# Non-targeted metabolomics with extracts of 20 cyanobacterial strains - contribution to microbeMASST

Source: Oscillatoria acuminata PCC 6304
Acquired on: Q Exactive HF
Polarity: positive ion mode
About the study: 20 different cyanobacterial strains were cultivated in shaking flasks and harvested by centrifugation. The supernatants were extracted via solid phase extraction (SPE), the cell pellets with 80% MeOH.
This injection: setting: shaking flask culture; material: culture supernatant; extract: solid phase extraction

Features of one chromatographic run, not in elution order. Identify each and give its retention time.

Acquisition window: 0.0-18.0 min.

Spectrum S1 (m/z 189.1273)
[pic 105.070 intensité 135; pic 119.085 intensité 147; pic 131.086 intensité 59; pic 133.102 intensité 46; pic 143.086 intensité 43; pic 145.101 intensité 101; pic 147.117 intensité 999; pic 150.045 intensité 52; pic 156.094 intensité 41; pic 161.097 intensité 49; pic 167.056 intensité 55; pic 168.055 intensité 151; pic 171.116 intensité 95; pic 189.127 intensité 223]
Ion formula C13H17O+; adduct and structure open. Confidence 1.00. It comes off at 539 s.

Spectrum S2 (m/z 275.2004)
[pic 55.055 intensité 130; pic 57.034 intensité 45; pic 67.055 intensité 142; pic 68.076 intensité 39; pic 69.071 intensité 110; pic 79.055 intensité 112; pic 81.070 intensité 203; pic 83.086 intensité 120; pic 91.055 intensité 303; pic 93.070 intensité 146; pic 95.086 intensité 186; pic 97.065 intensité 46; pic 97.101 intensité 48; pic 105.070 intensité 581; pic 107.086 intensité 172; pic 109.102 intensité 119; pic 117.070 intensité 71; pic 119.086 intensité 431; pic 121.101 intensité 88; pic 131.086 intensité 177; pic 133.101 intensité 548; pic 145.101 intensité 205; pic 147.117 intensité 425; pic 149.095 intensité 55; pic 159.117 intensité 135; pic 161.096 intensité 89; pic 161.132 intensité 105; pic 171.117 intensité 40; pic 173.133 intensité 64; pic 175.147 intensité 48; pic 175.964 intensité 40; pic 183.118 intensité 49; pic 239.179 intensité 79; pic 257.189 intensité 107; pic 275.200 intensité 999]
Ion formula C18H27O2+; adduct and structure open. Confidence 1.00. It comes off at 558 s.

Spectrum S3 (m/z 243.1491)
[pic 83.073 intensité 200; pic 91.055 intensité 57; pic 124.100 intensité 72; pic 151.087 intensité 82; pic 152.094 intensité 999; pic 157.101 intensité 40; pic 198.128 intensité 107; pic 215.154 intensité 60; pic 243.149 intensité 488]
Ion C15H19N2O+, likely [M+H]+ of C15H18N2O; structure open. Confidence 0.91. It comes off at 545 s.

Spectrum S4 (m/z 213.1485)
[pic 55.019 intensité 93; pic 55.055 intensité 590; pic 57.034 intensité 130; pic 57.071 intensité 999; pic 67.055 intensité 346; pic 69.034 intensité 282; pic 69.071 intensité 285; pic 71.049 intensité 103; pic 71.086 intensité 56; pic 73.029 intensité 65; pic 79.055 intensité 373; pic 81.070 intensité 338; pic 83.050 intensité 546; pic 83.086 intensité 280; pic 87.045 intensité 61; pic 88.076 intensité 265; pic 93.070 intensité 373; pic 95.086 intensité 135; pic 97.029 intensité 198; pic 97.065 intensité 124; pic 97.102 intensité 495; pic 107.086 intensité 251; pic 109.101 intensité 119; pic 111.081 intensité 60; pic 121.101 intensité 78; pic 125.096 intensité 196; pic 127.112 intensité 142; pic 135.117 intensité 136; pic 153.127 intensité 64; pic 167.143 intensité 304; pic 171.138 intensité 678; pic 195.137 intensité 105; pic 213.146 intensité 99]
Ion formula C12H21O3+; adduct and structure open. Confidence 1.00. It comes off at 547 s.

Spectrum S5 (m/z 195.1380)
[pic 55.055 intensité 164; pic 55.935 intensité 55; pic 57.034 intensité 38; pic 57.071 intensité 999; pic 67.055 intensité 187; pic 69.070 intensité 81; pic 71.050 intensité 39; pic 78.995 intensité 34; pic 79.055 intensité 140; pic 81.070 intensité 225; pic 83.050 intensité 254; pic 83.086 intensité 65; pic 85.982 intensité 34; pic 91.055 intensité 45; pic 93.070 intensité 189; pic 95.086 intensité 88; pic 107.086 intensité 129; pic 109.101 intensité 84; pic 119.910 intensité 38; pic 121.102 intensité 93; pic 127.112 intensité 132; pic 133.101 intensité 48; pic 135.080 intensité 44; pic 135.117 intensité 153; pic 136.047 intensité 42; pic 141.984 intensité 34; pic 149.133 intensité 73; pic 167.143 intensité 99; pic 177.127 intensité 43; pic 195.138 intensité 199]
Ion formula C12H19O2+; adduct and structure open. Confidence 1.00. It comes off at 548 s.

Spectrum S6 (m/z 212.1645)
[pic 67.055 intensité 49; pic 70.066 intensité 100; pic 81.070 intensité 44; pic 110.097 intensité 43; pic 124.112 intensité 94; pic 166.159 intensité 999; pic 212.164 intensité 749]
Ion C12H22NO2+, likely [M+H]+ of C12H21NO2; structure open. Class: Carboxylic acids and derivatives. Confidence 0.95. It comes off at 544 s.
Ranked candidates for C12H21NO2 [M+H]+: 1-butyl-4-[(Z)-prop-1-enyl]pyrrolidine-2-carboxylic acid, CC=CC1CC(C(=O)O)N(CCCC)C1: 0.11; none of these: 0.89

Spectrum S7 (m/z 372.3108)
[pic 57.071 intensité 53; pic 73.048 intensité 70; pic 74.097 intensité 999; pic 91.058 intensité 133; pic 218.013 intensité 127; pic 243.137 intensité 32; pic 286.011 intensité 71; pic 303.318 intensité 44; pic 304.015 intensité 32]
Ion formula C21H42NO4+; adduct and structure open. Confidence 0.99. It comes off at 585 s.

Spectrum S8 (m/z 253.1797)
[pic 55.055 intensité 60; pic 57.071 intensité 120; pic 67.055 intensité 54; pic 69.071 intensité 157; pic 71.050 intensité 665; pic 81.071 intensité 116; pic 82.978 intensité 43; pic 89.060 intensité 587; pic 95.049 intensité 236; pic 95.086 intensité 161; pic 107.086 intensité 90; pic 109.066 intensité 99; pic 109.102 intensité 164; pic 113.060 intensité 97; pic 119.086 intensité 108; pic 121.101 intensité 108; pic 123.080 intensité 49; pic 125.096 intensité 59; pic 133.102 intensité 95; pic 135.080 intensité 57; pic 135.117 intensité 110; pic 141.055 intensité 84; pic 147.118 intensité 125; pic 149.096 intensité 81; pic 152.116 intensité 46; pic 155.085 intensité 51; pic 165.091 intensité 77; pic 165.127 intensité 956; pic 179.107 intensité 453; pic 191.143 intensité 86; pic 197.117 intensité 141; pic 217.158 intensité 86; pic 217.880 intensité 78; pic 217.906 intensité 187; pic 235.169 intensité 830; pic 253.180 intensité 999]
Ion C15H25O3+, likely [M+H]+ of C15H24O3; structure open. Confidence 0.87. It comes off at 544 s.

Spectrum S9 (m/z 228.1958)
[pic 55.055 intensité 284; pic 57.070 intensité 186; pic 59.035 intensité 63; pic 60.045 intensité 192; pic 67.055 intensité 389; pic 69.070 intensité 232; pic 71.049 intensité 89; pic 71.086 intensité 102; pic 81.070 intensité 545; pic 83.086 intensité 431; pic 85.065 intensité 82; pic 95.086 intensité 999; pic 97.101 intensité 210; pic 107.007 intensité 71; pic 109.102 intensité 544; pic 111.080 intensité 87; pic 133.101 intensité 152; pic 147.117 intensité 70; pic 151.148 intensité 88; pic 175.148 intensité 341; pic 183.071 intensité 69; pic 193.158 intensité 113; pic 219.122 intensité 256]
Ion formula C13H26NO2+; adduct and structure open. Confidence 1.00. It comes off at 564 s.

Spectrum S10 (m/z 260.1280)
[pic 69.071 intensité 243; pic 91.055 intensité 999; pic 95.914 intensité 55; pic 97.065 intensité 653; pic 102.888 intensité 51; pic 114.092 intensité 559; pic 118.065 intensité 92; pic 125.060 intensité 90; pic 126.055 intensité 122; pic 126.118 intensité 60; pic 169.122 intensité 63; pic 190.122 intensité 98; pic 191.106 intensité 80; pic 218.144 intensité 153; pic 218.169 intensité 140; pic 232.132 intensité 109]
Ion formula C15H18NO3+; adduct and structure open. Confidence 0.97. It comes off at 575 s.
